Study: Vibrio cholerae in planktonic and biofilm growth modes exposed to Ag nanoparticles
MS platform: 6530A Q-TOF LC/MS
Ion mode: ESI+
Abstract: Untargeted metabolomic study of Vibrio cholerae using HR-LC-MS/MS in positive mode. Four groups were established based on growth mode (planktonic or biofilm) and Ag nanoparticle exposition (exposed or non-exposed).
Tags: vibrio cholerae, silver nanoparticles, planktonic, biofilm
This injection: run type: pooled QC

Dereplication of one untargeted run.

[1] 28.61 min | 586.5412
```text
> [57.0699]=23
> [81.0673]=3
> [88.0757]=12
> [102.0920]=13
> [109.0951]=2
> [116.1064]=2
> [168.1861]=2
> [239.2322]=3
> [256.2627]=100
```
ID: Composition C35H72NO5+; not identified further.
Peak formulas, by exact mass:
57.0699: C4H9+
256.2627: C16H34NO+

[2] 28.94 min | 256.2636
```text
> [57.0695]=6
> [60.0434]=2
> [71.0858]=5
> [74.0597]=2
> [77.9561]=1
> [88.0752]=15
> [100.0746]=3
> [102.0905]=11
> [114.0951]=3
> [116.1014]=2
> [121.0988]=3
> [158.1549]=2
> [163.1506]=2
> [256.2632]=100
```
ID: Composition C16H34NO+; not identified further. Likely class: Fatty Acyls. May be an in-source fragment.
Peak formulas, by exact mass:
57.0695: C4H9+
60.0434: C2H6NO+
71.0858: C5H11+
74.0597: C3H8NO+
88.0752: C4H10NO+
100.0746: C5H10NO+
102.0905: C5H12NO+
256.2632: C16H34NO+ (precursor)

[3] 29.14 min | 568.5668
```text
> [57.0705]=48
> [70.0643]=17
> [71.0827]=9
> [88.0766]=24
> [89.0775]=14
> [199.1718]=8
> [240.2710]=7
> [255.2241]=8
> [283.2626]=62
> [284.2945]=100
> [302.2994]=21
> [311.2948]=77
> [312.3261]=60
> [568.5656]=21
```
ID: Composition C36H74NO3+; not identified further. Likely class: Fatty Acyls.
Peak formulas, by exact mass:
57.0705: C4H9+
283.2626: C18H35O2+
284.2945: C18H38NO+
311.2948: C20H39O2+
312.3261: C20H42NO+
568.5656: C36H74NO3+ (precursor)

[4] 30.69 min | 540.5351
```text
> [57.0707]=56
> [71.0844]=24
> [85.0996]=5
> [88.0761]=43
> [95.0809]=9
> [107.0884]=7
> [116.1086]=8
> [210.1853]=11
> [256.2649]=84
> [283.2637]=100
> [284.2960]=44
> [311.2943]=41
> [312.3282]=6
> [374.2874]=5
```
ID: Composition C34H70NO3+; not identified further.
Peak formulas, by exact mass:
57.0707: C4H9+
71.0844: C5H11+
88.0761: C4H10NO+
210.1853: C13H24NO+
283.2637: C18H35O2+
311.2943: C20H39O2+

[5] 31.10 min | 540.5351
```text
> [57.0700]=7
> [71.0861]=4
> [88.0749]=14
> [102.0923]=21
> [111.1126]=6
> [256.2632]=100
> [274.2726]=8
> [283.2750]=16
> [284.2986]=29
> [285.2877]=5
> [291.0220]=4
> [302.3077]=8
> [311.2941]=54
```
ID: Composition C34H70NO3+; not identified further.
Peak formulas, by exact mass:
57.0700: C4H9+
88.0749: C4H10NO+
256.2632: C16H34NO+
274.2726: C16H36NO2+
311.2941: C20H39O2+

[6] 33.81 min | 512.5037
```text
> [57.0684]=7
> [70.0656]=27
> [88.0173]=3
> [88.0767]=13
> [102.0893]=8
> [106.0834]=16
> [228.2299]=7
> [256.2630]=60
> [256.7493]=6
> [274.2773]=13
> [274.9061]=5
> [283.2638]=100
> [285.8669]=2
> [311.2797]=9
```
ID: Composition C32H66NO3+; not identified further.
Peak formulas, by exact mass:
70.0656: C4H8N+
256.2630: C16H34NO+
283.2638: C18H35O2+
